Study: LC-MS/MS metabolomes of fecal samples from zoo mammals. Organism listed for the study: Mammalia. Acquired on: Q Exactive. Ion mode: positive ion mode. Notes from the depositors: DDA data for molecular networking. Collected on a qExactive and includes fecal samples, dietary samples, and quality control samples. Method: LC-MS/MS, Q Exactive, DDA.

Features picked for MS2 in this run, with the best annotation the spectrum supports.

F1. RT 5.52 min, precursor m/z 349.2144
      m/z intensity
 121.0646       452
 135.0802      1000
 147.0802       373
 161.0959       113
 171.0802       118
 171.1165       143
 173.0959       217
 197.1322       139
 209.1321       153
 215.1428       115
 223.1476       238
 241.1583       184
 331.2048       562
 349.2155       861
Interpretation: Composition C24H29O2+; not identified further. Confidence 0.99.
Peak assignments: 121.0646 C8H9O+; 135.0802 C9H11O+; 147.0802 C10H11O+; 161.0959 C11H13O+; 171.0802 C12H11O+; 171.1165 C13H15+; 173.0959 C12H13O+; 197.1322 C15H17+; 209.1321 C16H17+; 215.1428 C15H19O+; 223.1476 C17H19+; 241.1583 C17H21O+; 331.2048 C24H27O+; 349.2155 C24H29O2+ precursor
Ranked candidates for C24H30O3 [M+H-H2O]+: Drospirenone, CC12CCC(=O)C=C1C1CC1C1C2CCC2(C)C1C1CC1C21CCC(=O)O1 (0.49); something else (0.51)

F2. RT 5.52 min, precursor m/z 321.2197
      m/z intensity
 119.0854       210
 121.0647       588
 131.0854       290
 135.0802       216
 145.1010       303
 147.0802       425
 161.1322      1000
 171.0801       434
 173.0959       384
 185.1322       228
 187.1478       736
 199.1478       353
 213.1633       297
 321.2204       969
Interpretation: Ion formula probably C23H29O+. Confidence 0.69.
Peak assignments: 119.0854 C9H11+; 121.0647 C8H9O+; 131.0854 C10H11+; 135.0802 C9H11O+; 145.1010 C11H13+; 147.0802 C10H11O+; 161.1322 C12H17+; 171.0801 C12H11O+; 173.0959 C12H13O+; 185.1322 C14H17+; 187.1478 C14H19+; 199.1478 C15H19+; 213.1633 C16H21+; 321.2204 C23H29O+ precursor

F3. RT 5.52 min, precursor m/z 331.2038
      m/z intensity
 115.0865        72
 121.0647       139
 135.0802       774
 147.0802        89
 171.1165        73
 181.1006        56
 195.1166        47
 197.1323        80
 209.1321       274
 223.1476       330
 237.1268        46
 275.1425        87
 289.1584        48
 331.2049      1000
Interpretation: Composition C24H27O+; not identified further. This ion alone may not settle the call. Confidence 0.96.
Peak assignments: 121.0647 C8H9O+; 135.0802 C9H11O+; 147.0802 C10H11O+; 171.1165 C13H15+; 181.1006 C14H13+; 195.1166 C15H15+; 197.1323 C15H17+; 209.1321 C16H17+; 223.1476 C17H19+; 237.1268 C17H17O+; 275.1425 C20H19O+; 289.1584 C21H21O+; 331.2049 C24H27O+ precursor

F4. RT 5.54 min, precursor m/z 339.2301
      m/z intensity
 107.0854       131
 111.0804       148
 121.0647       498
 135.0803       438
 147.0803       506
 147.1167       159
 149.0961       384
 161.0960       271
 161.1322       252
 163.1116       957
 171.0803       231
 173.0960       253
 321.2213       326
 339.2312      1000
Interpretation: Composition C23H31O2+; not identified further. Confidence 1.00.
Peak assignments: 107.0854 C8H11+; 111.0804 C7H11O+; 121.0647 C8H9O+; 135.0803 C9H11O+; 147.0803 C10H11O+; 147.1167 C11H15+; 149.0961 C10H13O+; 161.0960 C11H13O+; 161.1322 C12H17+; 163.1116 C11H15O+; 171.0803 C12H11O+; 173.0960 C12H13O+; 321.2213 C23H29O+; 339.2312 C23H31O2+ precursor

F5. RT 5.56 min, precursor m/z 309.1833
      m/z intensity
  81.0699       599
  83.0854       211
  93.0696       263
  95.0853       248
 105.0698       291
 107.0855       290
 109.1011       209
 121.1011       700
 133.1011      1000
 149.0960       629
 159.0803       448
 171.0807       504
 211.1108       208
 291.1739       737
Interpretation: Composition C21H25O2+; not identified further. Confidence 0.97.
Peak assignments: 81.0699 C6H9+; 83.0854 C6H11+; 93.0696 C7H9+; 95.0853 C7H11+; 105.0698 C8H9+; 107.0855 C8H11+; 109.1011 C8H13+; 121.1011 C9H13+; 133.1011 C10H13+; 149.0960 C10H13O+; 159.0803 C11H11O+; 171.0807 C12H11O+; 211.1108 C15H15O+; 291.1739 C21H23O+

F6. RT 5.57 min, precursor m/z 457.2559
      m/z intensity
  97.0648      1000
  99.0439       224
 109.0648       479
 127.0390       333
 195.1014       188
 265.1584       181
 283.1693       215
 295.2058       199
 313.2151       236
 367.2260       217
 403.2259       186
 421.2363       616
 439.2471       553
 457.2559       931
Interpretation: Composition C27H37O6+; not identified further. Confidence 0.99.
Peak assignments: 97.0648 C6H9O+; 99.0439 C5H7O2+; 109.0648 C7H9O+; 127.0390 C6H7O3+; 195.1014 C11H15O3+; 265.1584 C19H21O+; 283.1693 C19H23O2+; 295.2058 C21H27O+; 313.2151 C21H29O2+; 367.2260 C24H31O3+; 403.2259 C27H31O3+; 421.2363 C27H33O4+; 439.2471 C27H35O5+; 457.2559 C27H37O6+ precursor

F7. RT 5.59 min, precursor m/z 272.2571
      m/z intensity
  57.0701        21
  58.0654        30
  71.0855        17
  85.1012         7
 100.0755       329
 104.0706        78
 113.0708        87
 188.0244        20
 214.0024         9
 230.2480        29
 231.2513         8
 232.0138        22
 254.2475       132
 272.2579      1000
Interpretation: C16H34NO2+; most likely C16H33NO2 as [M+H]+. No structure assigned. Confidence 0.86.
Peak assignments: 57.0701 C4H9+; 58.0654 C3H8N+; 71.0855 C5H11+; 100.0755 C5H10NO+; 104.0706 C4H10NO2+; 230.2480 C14H32NO+; 254.2475 C16H32NO+; 272.2579 C16H34NO2+ precursor

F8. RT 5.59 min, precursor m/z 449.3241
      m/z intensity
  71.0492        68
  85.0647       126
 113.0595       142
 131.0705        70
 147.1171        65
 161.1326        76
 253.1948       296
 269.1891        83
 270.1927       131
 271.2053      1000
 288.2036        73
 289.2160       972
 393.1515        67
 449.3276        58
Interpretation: Composition C27H45O5+; not identified further. Class: Steroids and steroid derivatives. Confidence 1.00.
Peak assignments: 71.0492 C4H7O+; 85.0647 C5H9O+; 113.0595 C6H9O2+; 131.0705 C6H11O3+; 147.1171 C11H15+; 161.1326 C12H17+; 271.2053 C19H27O+; 289.2160 C19H29O2+; 449.3276 C27H45O5+ precursor
